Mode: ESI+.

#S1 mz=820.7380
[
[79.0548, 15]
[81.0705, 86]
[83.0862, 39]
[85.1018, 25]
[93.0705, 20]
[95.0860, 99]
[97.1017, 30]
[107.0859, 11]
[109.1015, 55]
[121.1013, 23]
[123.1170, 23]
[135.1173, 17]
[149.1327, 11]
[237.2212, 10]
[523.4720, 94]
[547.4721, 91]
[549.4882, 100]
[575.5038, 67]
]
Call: [M+NH4]+ of TG 48:2, C51H94O6 (rule-based lipid annotation). Eluted at 11.8 min.
Assigned peaks: 79.0548 C6H7+; 81.0705 C6H9+; 83.0862 C6H11+; 85.1018 C6H13+; 93.0705 C7H9+; 95.0860 C7H11+; 97.1017 C7H13+; 107.0859 C8H11+; 109.1015 C8H13+; 121.1013 C9H13+; 123.1170 C9H15+; 135.1173 C10H15+; 149.1327 C11H17+; 237.2212 C16H29O+; 523.4720 C33H63O4+; 547.4721 C35H63O4+; 549.4882 C35H65O4+; 575.5038 C37H67O4+

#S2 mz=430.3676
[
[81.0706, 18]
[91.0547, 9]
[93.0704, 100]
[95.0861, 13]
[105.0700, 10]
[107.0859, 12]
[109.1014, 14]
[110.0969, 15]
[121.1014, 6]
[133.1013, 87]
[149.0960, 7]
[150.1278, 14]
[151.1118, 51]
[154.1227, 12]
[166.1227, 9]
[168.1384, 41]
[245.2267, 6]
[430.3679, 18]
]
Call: The ion is C28H48NO2+. Estimated probability 1.00. Eluted at 11.3 min.
Assigned peaks: 81.0706 C6H9+; 91.0547 C7H7+; 93.0704 C7H9+; 95.0861 C7H11+; 105.0700 C8H9+; 107.0859 C8H11+; 109.1014 C8H13+; 110.0969 C7H12N+; 121.1014 C9H13+; 133.1013 C10H13+; 149.0960 C10H13O+; 150.1278 C10H16N+; 151.1118 C10H15O+; 154.1227 C9H16NO+; 166.1227 C10H16NO+; 168.1384 C10H18NO+; 245.2267 C18H29+; 430.3679 C28H48NO2+ precursor

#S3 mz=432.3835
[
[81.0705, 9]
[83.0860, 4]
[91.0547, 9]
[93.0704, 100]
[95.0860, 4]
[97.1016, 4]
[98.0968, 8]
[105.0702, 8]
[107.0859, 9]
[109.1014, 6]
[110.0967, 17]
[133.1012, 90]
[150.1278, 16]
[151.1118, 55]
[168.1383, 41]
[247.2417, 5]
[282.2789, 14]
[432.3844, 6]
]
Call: C28H50NO2+; most likely C28H49NO2 as [M+H]+. No structure assigned. Estimated probability 0.77. Eluted at 11.6 min.
Assigned peaks: 81.0705 C6H9+; 83.0860 C6H11+; 91.0547 C7H7+; 93.0704 C7H9+; 95.0860 C7H11+; 97.1016 C7H13+; 98.0968 C6H12N+; 105.0702 C8H9+; 107.0859 C8H11+; 109.1014 C8H13+; 110.0967 C7H12N+; 133.1012 C10H13+; 150.1278 C10H16N+; 151.1118 C10H15O+; 168.1383 C10H18NO+; 432.3844 C28H50NO2+ precursor

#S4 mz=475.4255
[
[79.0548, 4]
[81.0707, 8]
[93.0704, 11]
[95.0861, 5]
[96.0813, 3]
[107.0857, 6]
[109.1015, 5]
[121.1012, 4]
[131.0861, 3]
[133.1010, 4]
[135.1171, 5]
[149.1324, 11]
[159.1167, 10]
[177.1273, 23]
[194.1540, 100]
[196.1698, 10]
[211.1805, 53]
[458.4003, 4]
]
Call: Ion formula probably C30H55N2O2+. Estimated probability 0.81. Eluted at 11.6 min.
Assigned peaks: 81.0707 C6H9+; 93.0704 C7H9+; 95.0861 C7H11+; 107.0857 C8H11+; 109.1015 C8H13+; 135.1171 C10H15+; 149.1324 C11H17+; 159.1167 C12H15+; 177.1273 C12H17O+; 194.1540 C12H20NO+; 196.1698 C12H22NO+; 211.1805 C12H23N2O+

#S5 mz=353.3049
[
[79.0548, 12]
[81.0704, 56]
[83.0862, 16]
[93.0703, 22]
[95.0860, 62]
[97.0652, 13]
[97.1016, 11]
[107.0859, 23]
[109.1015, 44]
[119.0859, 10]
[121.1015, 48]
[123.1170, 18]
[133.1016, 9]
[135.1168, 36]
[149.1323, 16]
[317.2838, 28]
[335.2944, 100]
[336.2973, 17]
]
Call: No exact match. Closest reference: FA 20:2 ([M+H]+ 309.2788), shifted by +44.0262 (+C2H4O). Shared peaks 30, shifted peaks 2. Formula C22H40O3, [M+H]+. The formula is firmer than the structure. Eluted at 11.1 min.
Assigned peaks: 79.0548 C6H7+; 81.0704 C6H9+; 83.0862 C6H11+; 93.0703 C7H9+; 95.0860 C7H11+; 97.0652 C6H9O+; 97.1016 C7H13+; 107.0859 C8H11+; 109.1015 C8H13+; 119.0859 C9H11+; 121.1015 C9H13+; 123.1170 C9H15+; 133.1016 C10H13+; 135.1168 C10H15+; 149.1323 C11H17+; 335.2944 C22H39O2+

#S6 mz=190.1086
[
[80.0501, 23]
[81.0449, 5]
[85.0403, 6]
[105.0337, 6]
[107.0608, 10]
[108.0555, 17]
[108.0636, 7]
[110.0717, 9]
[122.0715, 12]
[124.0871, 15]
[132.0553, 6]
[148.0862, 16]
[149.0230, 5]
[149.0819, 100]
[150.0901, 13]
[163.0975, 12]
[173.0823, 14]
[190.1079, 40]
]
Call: The ion is C9H12N5+. Estimated probability 0.99. Eluted at 12.1 min.
Assigned peaks: 80.0501 C5H6N+; 81.0449 C4H5N2+; 107.0608 C6H7N2+; 108.0555 C5H6N3+; 110.0717 C5H8N3+; 122.0715 C6H8N3+; 124.0871 C6H10N3+; 132.0553 C7H6N3+; 149.0819 C7H9N4+; 150.0901 C7H10N4+•; 163.0975 C8H11N4+; 173.0823 C9H9N4+; 190.1079 C9H12N5+ precursor

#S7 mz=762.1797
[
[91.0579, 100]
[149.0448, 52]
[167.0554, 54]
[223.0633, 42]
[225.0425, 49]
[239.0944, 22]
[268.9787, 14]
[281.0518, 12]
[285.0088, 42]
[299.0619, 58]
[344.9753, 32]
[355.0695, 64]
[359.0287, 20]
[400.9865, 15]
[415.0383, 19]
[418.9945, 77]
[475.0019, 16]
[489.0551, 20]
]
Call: Unassigned. Eluted at 12.0 min.

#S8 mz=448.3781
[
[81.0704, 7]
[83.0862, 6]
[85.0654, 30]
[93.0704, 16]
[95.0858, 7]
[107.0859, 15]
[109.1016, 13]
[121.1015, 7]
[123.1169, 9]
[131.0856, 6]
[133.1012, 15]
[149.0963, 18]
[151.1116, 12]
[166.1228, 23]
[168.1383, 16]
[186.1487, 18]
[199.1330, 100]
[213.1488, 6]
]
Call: Ion formula probably C28H50NO3+. Estimated probability 0.75. Eluted at 11.2 min.
Assigned peaks: 81.0704 C6H9+; 83.0862 C6H11+; 85.0654 C5H9O+; 93.0704 C7H9+; 95.0858 C7H11+; 107.0859 C8H11+; 109.1016 C8H13+; 121.1015 C9H13+; 123.1169 C9H15+; 131.0856 C10H11+; 133.1012 C10H13+; 149.0963 C10H13O+; 151.1116 C10H15O+; 166.1228 C10H16NO+; 168.1383 C10H18NO+; 186.1487 C10H20NO2+; 199.1330 C11H19O3+; 213.1488 C12H21O3+

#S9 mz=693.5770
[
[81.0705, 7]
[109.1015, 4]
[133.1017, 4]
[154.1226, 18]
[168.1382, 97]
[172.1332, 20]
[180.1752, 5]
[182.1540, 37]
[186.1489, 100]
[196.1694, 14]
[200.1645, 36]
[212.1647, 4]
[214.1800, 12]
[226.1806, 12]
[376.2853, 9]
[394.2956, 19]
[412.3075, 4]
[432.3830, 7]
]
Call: Not annotated. Eluted at 11.5 min.

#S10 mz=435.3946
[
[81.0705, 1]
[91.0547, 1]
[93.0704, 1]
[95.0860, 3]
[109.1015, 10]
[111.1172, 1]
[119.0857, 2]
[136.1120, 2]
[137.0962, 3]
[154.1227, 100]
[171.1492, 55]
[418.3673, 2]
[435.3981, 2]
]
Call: The ion is C27H51N2O2+. Estimated probability 1.00. Eluted at 10.9 min.
Assigned peaks: 109.1015 C8H13+; 154.1227 C9H16NO+; 171.1492 C9H19N2O+; 435.3981 C27H51N2O2+ precursor

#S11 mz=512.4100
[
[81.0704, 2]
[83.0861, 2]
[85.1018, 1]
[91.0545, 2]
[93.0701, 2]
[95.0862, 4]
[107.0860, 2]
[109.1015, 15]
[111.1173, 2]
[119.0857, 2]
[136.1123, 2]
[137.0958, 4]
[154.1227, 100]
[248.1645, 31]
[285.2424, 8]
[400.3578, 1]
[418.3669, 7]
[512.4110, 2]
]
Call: The ion is C33H54NO3+. Estimated probability 0.99. Eluted at 12.1 min.
Assigned peaks: 109.1015 C8H13+; 137.0958 C9H13O+; 154.1227 C9H16NO+; 248.1645 C15H22NO2+; 285.2424 C17H33O3+; 512.4110 C33H54NO3+ precursor

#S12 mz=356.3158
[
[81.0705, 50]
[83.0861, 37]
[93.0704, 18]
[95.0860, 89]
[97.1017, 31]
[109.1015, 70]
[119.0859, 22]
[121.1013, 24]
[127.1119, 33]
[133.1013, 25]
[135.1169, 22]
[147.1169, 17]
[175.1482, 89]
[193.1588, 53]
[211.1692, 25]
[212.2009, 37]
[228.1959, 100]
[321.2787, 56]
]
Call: The ion is C21H42NO3+. Estimated probability 0.94. Eluted at 10.9 min.
Assigned peaks: 81.0705 C6H9+; 83.0861 C6H11+; 93.0704 C7H9+; 95.0860 C7H11+; 97.1017 C7H13+; 109.1015 C8H13+; 119.0859 C9H11+; 121.1013 C9H13+; 127.1119 C8H15O+; 133.1013 C10H13+; 135.1169 C10H15+; 147.1169 C11H15+; 175.1482 C13H19+; 193.1588 C13H21O+; 211.1692 C13H23O2+; 212.2009 C13H26NO+; 228.1959 C13H26NO2+; 321.2787 C21H37O2+

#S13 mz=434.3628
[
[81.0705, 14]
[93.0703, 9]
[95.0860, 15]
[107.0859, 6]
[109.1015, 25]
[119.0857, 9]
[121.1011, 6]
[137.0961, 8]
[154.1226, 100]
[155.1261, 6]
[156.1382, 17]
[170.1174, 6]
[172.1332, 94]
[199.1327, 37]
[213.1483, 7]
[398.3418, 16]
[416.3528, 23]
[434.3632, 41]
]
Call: The ion is C27H48NO3+. Estimated probability 0.99. Eluted at 11.0 min.
Assigned peaks: 81.0705 C6H9+; 93.0703 C7H9+; 95.0860 C7H11+; 107.0859 C8H11+; 109.1015 C8H13+; 119.0857 C9H11+; 121.1011 C9H13+; 137.0961 C9H13O+; 154.1226 C9H16NO+; 156.1382 C9H18NO+; 170.1174 C9H16NO2+; 172.1332 C9H18NO2+; 199.1327 C11H19O3+; 213.1483 C12H21O3+; 398.3418 C27H44NO+; 416.3528 C27H46NO2+; 434.3632 C27H48NO3+ precursor

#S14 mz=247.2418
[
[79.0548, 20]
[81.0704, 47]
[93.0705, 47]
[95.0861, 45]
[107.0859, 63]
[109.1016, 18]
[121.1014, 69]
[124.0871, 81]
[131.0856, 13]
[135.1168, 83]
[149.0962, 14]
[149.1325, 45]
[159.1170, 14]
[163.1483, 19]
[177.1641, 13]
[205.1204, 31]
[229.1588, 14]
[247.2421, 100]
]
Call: The ion is C18H31+. Possibly formed in the source. Estimated probability 0.98. Eluted at 11.2 min.
Assigned peaks: 79.0548 C6H7+; 81.0704 C6H9+; 93.0705 C7H9+; 95.0861 C7H11+; 107.0859 C8H11+; 109.1016 C8H13+; 121.1014 C9H13+; 135.1168 C10H15+; 149.1325 C11H17+; 163.1483 C12H19+; 177.1641 C13H21+; 247.2421 C18H31+ precursor

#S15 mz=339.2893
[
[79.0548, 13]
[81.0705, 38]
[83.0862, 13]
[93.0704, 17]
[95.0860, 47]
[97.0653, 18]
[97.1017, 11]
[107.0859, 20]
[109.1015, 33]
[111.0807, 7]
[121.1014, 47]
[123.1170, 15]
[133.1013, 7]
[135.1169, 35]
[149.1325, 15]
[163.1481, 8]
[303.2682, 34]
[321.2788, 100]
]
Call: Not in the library, but it fragments like FA 20:2 offset by +30.0106 = +CH2O. (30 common, 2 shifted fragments) Formula C21H38O3, [M+H]+. The formula is firmer than the structure. Eluted at 10.9 min.
Assigned peaks: 79.0548 C6H7+; 81.0705 C6H9+; 83.0862 C6H11+; 93.0704 C7H9+; 95.0860 C7H11+; 97.0653 C6H9O+; 97.1017 C7H13+; 107.0859 C8H11+; 109.1015 C8H13+; 111.0807 C7H11O+; 121.1014 C9H13+; 123.1170 C9H15+; 133.1013 C10H13+; 135.1169 C10H15+; 149.1325 C11H17+; 163.1481 C12H19+; 321.2788 C21H37O2+

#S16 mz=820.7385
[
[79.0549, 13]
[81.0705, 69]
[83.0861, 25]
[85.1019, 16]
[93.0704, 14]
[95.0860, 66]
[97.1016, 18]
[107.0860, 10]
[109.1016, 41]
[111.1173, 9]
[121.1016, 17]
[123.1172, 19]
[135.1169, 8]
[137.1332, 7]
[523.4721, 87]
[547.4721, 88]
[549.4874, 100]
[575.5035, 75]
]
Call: triacylglycerol; TG 48:2; C51H94O6; [M+NH4]+. Eluted at 11.4 min.
Assigned peaks: 79.0549 C6H7+; 81.0705 C6H9+; 83.0861 C6H11+; 85.1019 C6H13+; 93.0704 C7H9+; 95.0860 C7H11+; 97.1016 C7H13+; 107.0860 C8H11+; 109.1016 C8H13+; 111.1173 C8H15+; 121.1016 C9H13+; 123.1172 C9H15+; 135.1169 C10H15+; 137.1332 C10H17+; 523.4721 C33H63O4+; 547.4721 C35H63O4+; 575.5035 C37H67O4+

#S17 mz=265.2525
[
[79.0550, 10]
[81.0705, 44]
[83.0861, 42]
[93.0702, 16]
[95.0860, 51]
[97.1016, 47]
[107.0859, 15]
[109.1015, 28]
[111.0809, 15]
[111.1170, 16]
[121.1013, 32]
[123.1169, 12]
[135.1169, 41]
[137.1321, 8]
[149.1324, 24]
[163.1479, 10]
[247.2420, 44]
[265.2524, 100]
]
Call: The ion is C18H33O+. Likely class: Fatty Acyls. Estimated probability 1.00. Eluted at 11.1 min.
Assigned peaks: 79.0550 C6H7+; 81.0705 C6H9+; 83.0861 C6H11+; 93.0702 C7H9+; 95.0860 C7H11+; 97.1016 C7H13+; 107.0859 C8H11+; 109.1015 C8H13+; 111.0809 C7H11O+; 111.1170 C8H15+; 121.1013 C9H13+; 123.1169 C9H15+; 135.1169 C10H15+; 137.1321 C10H17+; 149.1324 C11H17+; 163.1479 C12H19+; 247.2420 C18H31+; 265.2524 C18H33O+ precursor

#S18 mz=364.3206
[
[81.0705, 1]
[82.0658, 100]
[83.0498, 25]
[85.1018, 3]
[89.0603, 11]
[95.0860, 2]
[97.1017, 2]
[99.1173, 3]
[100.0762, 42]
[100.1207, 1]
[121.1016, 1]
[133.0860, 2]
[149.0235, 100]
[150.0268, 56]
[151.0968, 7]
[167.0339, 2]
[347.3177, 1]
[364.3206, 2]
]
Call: The ion is C23H42NO2+. Estimated probability 0.99. Eluted at 11.3 min.
Assigned peaks: 82.0658 C5H8N+; 83.0498 C5H7O+; 100.0762 C5H10NO+; 364.3206 C23H42NO2+ precursor

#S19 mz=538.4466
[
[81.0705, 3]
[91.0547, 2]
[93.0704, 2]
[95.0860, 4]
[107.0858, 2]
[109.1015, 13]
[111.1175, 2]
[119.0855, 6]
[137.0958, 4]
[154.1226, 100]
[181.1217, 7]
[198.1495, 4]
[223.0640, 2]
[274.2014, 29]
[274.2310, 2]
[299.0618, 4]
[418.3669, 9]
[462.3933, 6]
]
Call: C32H60NO5+; most likely C32H59NO5 as [M+H]+. No structure assigned. Estimated probability 0.98. Eluted at 11.7 min.
Ranked candidates for C32H59NO5 [M+H]+: CCCCCCCCC=CCCCCCCCC(=O)NCC1(CC(=O)OCCOCCOC)CCCCC1 (in silico) 0.16; other 0.84
Assigned peaks: 95.0860 C7H11+; 109.1015 C8H13+; 119.0855 C9H11+; 137.0958 C9H13O+; 154.1226 C9H16NO+; 274.2014 C14H28NO4+

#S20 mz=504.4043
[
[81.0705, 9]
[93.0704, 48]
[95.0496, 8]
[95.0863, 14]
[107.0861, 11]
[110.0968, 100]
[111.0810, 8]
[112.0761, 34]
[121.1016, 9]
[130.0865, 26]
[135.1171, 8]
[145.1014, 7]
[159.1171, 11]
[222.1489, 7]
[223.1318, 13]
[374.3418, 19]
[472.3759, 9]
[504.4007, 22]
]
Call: Precursor ion composition C31H54NO4+; no structure assigned. Eluted at 11.5 min.
Assigned peaks: 81.0705 C6H9+; 93.0704 C7H9+; 95.0496 C6H7O+; 95.0863 C7H11+; 107.0861 C8H11+; 110.0968 C7H12N+; 111.0810 C7H11O+; 112.0761 C6H10NO+; 121.1016 C9H13+; 130.0865 C6H12NO2+; 135.1171 C10H15+; 145.1014 C11H13+; 159.1171 C12H15+; 222.1489 C13H20NO2+; 374.3418 C25H44NO+; 504.4007 C31H54NO4+ precursor

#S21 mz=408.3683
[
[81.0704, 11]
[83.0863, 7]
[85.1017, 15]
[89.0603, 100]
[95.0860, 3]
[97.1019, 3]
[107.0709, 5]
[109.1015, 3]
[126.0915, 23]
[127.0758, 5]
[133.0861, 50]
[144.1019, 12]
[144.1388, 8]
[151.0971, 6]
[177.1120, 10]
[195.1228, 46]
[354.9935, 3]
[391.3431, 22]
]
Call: The ion is C22H50NO5+. Likely class: Organooxygen compounds. Estimated probability 0.99. Eluted at 11.3 min.
Assigned peaks: 81.0704 C6H9+; 83.0863 C6H11+; 85.1017 C6H13+; 107.0709 C4H11O3+; 127.0758 C7H11O2+; 151.0971 C6H15O4+; 195.1228 C8H19O5+; 391.3431 C22H47O5+

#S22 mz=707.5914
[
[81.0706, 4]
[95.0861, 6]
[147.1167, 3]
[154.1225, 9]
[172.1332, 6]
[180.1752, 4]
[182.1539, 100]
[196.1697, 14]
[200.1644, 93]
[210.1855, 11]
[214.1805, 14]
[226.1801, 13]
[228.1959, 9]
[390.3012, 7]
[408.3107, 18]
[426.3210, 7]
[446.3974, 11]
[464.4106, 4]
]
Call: Unknown. Eluted at 11.6 min.

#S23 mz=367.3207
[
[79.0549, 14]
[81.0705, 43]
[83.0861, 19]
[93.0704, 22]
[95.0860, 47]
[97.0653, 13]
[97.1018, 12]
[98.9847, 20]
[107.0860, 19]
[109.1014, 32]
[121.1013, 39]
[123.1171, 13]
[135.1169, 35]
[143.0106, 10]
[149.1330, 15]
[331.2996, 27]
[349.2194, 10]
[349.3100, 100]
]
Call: The ion is C23H43O3+. Estimated probability 1.00. Eluted at 11.3 min.
Assigned peaks: 79.0549 C6H7+; 81.0705 C6H9+; 83.0861 C6H11+; 93.0704 C7H9+; 95.0860 C7H11+; 97.0653 C6H9O+; 97.1018 C7H13+; 107.0860 C8H11+; 109.1014 C8H13+; 121.1013 C9H13+; 123.1171 C9H15+; 135.1169 C10H15+; 149.1330 C11H17+; 331.2996 C23H39O+; 349.3100 C23H41O2+

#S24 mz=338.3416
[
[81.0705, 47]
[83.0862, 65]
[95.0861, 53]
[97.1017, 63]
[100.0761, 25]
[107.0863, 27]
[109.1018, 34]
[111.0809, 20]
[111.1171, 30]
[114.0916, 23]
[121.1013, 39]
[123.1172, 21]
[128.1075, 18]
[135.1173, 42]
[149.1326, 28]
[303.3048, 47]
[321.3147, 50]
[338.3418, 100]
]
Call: The ion is C22H44NO+. Likely class: Fatty Acyls. Estimated probability 1.00. Eluted at 11.4 min.
Assigned peaks: 81.0705 C6H9+; 83.0862 C6H11+; 95.0861 C7H11+; 97.1017 C7H13+; 100.0761 C5H10NO+; 107.0863 C8H11+; 109.1018 C8H13+; 111.0809 C7H11O+; 111.1171 C8H15+; 114.0916 C6H12NO+; 121.1013 C9H13+; 123.1172 C9H15+; 128.1075 C7H14NO+; 135.1173 C10H15+; 149.1326 C11H17+; 303.3048 C22H39+; 338.3418 C22H44NO+ precursor

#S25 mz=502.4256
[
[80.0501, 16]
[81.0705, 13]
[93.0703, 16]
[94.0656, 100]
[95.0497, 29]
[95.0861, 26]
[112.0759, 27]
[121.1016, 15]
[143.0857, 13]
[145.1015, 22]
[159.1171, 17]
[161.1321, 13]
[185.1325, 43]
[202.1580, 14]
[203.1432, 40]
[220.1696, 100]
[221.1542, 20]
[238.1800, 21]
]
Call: The ion is C32H56NO3+. Estimated probability 0.94. Eluted at 11.7 min.
Assigned peaks: 80.0501 C5H6N+; 81.0705 C6H9+; 93.0703 C7H9+; 94.0656 C6H8N+; 95.0497 C6H7O+; 95.0861 C7H11+; 112.0759 C6H10NO+; 121.1016 C9H13+; 143.0857 C11H11+; 145.1015 C11H13+; 159.1171 C12H15+; 161.1321 C12H17+; 185.1325 C14H17+; 203.1432 C14H19O+; 220.1696 C14H22NO+; 221.1542 C14H21O2+; 238.1800 C14H24NO2+

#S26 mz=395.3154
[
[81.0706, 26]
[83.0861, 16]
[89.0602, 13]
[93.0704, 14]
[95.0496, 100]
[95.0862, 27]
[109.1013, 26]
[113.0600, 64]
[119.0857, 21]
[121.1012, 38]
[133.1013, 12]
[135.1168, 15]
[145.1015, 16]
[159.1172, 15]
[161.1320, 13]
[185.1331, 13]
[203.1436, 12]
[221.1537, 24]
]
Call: The ion is C24H43O4+. Estimated probability 0.91. Eluted at 11.1 min.
Assigned peaks: 81.0706 C6H9+; 83.0861 C6H11+; 93.0704 C7H9+; 95.0496 C6H7O+; 95.0862 C7H11+; 109.1013 C8H13+; 113.0600 C6H9O2+; 119.0857 C9H11+; 121.1012 C9H13+; 133.1013 C10H13+; 135.1168 C10H15+; 145.1015 C11H13+; 159.1172 C12H15+; 161.1320 C12H17+; 185.1331 C14H17+; 203.1436 C14H19O+; 221.1537 C14H21O2+

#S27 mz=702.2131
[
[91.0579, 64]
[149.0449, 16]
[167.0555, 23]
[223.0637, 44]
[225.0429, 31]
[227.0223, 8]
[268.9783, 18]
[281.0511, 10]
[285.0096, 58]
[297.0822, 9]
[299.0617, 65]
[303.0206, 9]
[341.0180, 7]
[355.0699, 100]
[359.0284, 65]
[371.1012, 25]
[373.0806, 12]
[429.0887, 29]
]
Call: No confident match or formula. Eluted at 11.8 min.

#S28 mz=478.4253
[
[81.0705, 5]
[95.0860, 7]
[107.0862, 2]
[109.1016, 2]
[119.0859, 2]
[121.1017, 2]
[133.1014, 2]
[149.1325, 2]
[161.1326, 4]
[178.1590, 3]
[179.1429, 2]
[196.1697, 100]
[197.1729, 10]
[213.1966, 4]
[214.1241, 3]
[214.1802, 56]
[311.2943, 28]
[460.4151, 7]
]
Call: The ion is C30H56NO3+. Likely class: Fatty Acyls. Estimated probability 0.96. Eluted at 11.8 min.
Assigned peaks: 81.0705 C6H9+; 95.0860 C7H11+; 196.1697 C12H22NO+; 214.1802 C12H24NO2+; 460.4151 C30H54NO2+

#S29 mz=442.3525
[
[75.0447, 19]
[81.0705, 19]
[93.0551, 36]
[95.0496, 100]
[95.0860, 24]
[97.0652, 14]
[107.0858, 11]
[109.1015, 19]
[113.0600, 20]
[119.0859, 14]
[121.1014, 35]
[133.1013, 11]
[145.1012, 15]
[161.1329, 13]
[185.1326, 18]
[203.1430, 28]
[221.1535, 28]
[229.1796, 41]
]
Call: C25H48NO5+; most likely C25H44O5 as [M+NH4]+. No structure assigned. Estimated probability 0.92. Eluted at 11.0 min.
Assigned peaks: 75.0447 C3H7O2+; 81.0705 C6H9+; 93.0551 C3H9O3+; 95.0496 C6H7O+; 95.0860 C7H11+; 97.0652 C6H9O+; 107.0858 C8H11+; 109.1015 C8H13+; 113.0600 C6H9O2+; 119.0859 C9H11+; 121.1014 C9H13+; 133.1013 C10H13+; 145.1012 C11H13+; 161.1329 C12H17+; 185.1326 C14H17+; 203.1430 C14H19O+; 221.1535 C14H21O2+; 229.1796 C13H25O3+

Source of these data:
Source given for the study: environmental samples
Acquired on: Q Exactive
Preparation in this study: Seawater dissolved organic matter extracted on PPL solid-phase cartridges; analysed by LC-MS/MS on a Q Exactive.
Extract: PPL solid phase extraction
Material: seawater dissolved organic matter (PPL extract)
Setting: coastal survey (MBHUI)
Study: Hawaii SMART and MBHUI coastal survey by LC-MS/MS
Tags: DOM, Hawaii, Non-targeted LC-MS/MS
Repository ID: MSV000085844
